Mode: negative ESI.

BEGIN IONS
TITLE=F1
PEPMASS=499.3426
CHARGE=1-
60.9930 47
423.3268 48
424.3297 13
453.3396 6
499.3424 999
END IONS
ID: The ion is C31H47O5-. Confidence 0.96. Collision energy 27.5.
Peaks: 60.9930 CHO3- | 423.3268 C29H43O2- (loss of C2H4O3) | 499.3424 C31H47O5- precursor

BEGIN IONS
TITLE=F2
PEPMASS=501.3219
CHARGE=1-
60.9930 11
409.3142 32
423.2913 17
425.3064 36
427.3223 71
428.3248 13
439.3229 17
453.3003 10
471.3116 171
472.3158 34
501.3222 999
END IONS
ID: The ion is C30H45O6-. Confidence 1.00. Collision energy 27.5.
Peaks: 60.9930 CHO3- | 423.2913 C28H39O3- (loss of C2H6O3) | 425.3064 C28H41O3- (loss of C2H4O3) | 427.3223 C28H43O3- (loss of C2H2O3) | 439.3229 C29H43O3- (loss of CH2O3) | 453.3003 C29H41O4- (loss of CH4O2) | 471.3116 C29H43O5- (loss of CH2O) | 501.3222 C30H45O6- precursor

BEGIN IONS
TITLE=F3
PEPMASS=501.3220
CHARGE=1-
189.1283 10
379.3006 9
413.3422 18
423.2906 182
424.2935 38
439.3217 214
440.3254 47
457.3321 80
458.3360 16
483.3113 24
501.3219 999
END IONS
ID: The ion is C30H45O6-. Confidence 1.00. Collision energy 27.5.
Peaks: 189.1283 C13H17O- | 379.3006 C27H39O- (loss of C3H6O5) | 413.3422 C28H45O2- (loss of C2O4) | 423.2906 C28H39O3- (loss of C2H6O3) | 439.3217 C29H43O3- (loss of CH2O3) | 457.3321 C29H45O4- (loss of CO2) | 483.3113 C30H43O5- (loss of H2O) | 501.3219 C30H45O6- precursor

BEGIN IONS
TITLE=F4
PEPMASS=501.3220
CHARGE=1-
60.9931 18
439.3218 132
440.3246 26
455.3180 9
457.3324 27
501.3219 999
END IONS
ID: The ion is C30H45O6-. Confidence 1.00. Collision energy 27.5.
Peaks: 60.9931 CHO3- | 439.3218 C29H43O3- (loss of CH2O3) | 455.3180 C29H43O4- (loss of CH2O2) | 457.3324 C29H45O4- (loss of CO2) | 501.3219 C30H45O6- precursor

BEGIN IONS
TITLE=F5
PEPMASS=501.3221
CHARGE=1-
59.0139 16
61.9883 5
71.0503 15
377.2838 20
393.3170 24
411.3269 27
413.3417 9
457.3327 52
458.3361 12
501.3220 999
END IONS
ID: The ion is C30H45O6-. Confidence 0.98. Collision energy 27.5.
Peaks: 59.0139 C2H3O2- | 71.0503 C4H7O- | 393.3170 C28H41O- (loss of C2H4O5) | 411.3269 C28H43O2- (loss of C2H2O4) | 413.3417 C28H45O2- (loss of C2O4) | 457.3327 C29H45O4- (loss of CO2) | 501.3220 C30H45O6- precursor

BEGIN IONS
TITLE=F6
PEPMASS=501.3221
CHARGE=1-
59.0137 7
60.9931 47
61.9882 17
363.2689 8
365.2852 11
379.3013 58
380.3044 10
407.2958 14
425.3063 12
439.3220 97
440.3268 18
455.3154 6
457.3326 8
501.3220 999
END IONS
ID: The ion is C30H45O6-. Confidence 1.00. Collision energy 27.5.
Peaks: 59.0137 C2H3O2- | 60.9931 CHO3- | 363.2689 C26H35O- (loss of C4H10O5) | 365.2852 C26H37O- (loss of C4H8O5) | 379.3013 C27H39O- (loss of C3H6O5) | 407.2958 C28H39O2- (loss of C2H6O4) | 425.3063 C28H41O3- (loss of C2H4O3) | 439.3220 C29H43O3- (loss of CH2O3) | 457.3326 C29H45O4- (loss of CO2) | 501.3220 C30H45O6- precursor

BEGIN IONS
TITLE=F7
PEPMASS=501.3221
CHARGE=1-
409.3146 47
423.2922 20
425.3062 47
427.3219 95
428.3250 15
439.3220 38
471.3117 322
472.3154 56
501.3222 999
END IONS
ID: The ion is C30H45O6-. Confidence 1.00. Collision energy 27.5.
Peaks: 423.2922 C28H39O3- (loss of C2H6O3) | 425.3062 C28H41O3- (loss of C2H4O3) | 427.3219 C28H43O3- (loss of C2H2O3) | 439.3220 C29H43O3- (loss of CH2O3) | 471.3117 C29H43O5- (loss of CH2O) | 501.3222 C30H45O6- precursor

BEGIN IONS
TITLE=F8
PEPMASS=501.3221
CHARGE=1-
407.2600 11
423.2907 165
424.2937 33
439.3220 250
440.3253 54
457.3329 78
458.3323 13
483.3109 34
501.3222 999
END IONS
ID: The ion is C30H45O6-. Confidence 1.00. Collision energy 27.5.
Peaks: 407.2600 C27H35O3- (loss of C3H10O3) | 423.2907 C28H39O3- (loss of C2H6O3) | 439.3220 C29H43O3- (loss of CH2O3) | 457.3329 C29H45O4- (loss of CO2) | 483.3109 C30H43O5- (loss of H2O) | 501.3222 C30H45O6- precursor

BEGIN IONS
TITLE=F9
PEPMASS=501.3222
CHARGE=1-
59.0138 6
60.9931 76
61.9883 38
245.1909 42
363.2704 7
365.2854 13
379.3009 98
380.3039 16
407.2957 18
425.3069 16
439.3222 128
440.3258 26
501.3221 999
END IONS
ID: The ion is C30H45O6-. Confidence 1.00. Collision energy 27.5.
Peaks: 59.0138 C2H3O2- | 60.9931 CHO3- | 245.1909 C17H25O- | 363.2704 C26H35O- (loss of C4H10O5) | 365.2854 C26H37O- (loss of C4H8O5) | 379.3009 C27H39O- (loss of C3H6O5) | 407.2957 C28H39O2- (loss of C2H6O4) | 425.3069 C28H41O3- (loss of C2H4O3) | 439.3222 C29H43O3- (loss of CH2O3) | 501.3221 C30H45O6- precursor

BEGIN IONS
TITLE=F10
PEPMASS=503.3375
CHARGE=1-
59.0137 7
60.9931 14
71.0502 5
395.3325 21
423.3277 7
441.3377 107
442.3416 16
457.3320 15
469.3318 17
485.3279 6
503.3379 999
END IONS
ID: The ion is C30H47O6-. Confidence 1.00. Collision energy 27.5.
Peaks: 59.0137 C2H3O2- | 60.9931 CHO3- | 71.0502 C4H7O- | 395.3325 C28H43O- (loss of C2H4O5) | 423.3277 C29H43O2- (loss of CH4O4) | 441.3377 C29H45O3- (loss of CH2O3) | 457.3320 C29H45O4- (loss of CH2O2) | 485.3279 C30H45O5- (loss of H2O) | 503.3379 C30H47O6- precursor

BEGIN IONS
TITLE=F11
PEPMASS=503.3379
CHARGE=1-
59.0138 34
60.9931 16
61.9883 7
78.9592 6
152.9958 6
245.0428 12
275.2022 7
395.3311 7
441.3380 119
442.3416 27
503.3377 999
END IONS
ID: The ion is C30H47O6-. Likely class: Prenol lipids. Confidence 1.00. Collision energy 27.5.
Peaks: 59.0138 C2H3O2- | 60.9931 CHO3- | 275.2022 C18H27O2- | 441.3380 C29H45O3- (loss of CH2O3) | 503.3377 C30H47O6- precursor

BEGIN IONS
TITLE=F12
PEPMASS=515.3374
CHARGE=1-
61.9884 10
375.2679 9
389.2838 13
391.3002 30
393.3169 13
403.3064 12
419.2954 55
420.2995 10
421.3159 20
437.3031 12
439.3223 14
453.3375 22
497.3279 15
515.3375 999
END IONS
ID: The ion is C31H47O6-. Confidence 1.00. Collision energy 27.5.
Peaks: 391.3002 C28H39O- (loss of C3H8O5) | 393.3169 C28H41O- (loss of C3H6O5) | 419.2954 C29H39O2- (loss of C2H8O4) | 439.3223 C29H43O3- (loss of C2H4O3) | 453.3375 C30H45O3- (loss of CH2O3) | 497.3279 C31H45O5- (loss of H2O) | 515.3375 C31H47O6- precursor

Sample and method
Species named by the depositors: Ziziphus jujuba
Instrument: Q Exactive
Project: Reference metabolome of Ziziphus jujuba, several tissues, redundant spectra removed
